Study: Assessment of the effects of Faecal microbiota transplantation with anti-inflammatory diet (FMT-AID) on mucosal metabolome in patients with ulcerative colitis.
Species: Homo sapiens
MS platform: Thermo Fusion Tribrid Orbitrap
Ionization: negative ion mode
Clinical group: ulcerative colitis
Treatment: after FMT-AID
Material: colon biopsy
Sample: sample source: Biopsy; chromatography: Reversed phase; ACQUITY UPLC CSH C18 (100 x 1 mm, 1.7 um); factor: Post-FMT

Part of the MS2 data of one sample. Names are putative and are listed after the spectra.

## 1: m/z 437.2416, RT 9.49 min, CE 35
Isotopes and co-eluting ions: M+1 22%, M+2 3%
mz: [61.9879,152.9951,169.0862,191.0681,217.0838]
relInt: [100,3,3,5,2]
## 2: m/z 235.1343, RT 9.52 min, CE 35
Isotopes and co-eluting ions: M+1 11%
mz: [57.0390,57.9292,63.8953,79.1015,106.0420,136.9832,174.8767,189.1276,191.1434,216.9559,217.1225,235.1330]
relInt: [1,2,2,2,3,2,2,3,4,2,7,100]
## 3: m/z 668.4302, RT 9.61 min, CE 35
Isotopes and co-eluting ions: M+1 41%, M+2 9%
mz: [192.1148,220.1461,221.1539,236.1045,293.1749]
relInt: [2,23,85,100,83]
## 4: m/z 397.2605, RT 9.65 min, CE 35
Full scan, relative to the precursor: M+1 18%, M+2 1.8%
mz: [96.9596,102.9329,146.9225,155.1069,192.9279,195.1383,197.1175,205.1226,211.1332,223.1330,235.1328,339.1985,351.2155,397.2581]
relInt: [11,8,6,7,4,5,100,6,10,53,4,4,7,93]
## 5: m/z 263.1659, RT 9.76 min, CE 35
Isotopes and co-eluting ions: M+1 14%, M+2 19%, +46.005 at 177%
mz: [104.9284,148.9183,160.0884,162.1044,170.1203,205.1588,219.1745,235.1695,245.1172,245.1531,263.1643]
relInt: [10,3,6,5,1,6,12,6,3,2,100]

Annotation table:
1 (437.2416): No confident match or formula.
2 (235.1343): Composition C14H19O3-; not identified further. Confidence 0.99.
Peaks:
235.1330 = precursor
217.1225 = C14H17O2-
191.1434 = C13H19O-
189.1276 = C13H17O-
106.0420 = C7H6O-•
3 (668.4302): Level 4: C36H64NO8P | [M-H]-.
Peaks:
293.1749 = C17H25O4-
236.1045 = C9H19NO4P-
221.1539 = C14H21O2-
4 (397.2605): Ion C22H37O6-, likely [M-H]- of C22H38O6; structure open. Likely class: Fatty Acyls.
Peaks:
397.2581 = precursor
351.2155 = C20H31O5-
235.1328 = C14H19O3-
223.1330 = C13H19O3-
211.1332 = C12H19O3-
205.1226 = C13H17O2-
197.1175 = C11H17O3-
195.1383 = C12H19O2-
155.1069 = C9H15O2-
Ranked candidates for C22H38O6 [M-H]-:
CCCCCC(O)C=CC1OC(O)CC(O)C1CC=CCCCCCC(=O)O 18%
CCCCCC(O)C=CC1OC(C(O)CC=CCCCCCC(=O)O)CC1O 10%
CCCCCC1OC(C(O)C=CC(O)CC=CCCCCCC(=O)O)CC1O (in silico) 3%
none of these 69%
5 (263.1659): Composition C16H23O3-; not identified further. May be an in-source fragment. Confidence 0.99.
Peaks:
263.1643 = precursor
245.1531 = C16H21O2-
235.1695 = C15H23O2-
219.1745 = C15H23O-
205.1588 = C14H21O-
162.1044 = C11H14O-•
160.0884 = C11H12O-•
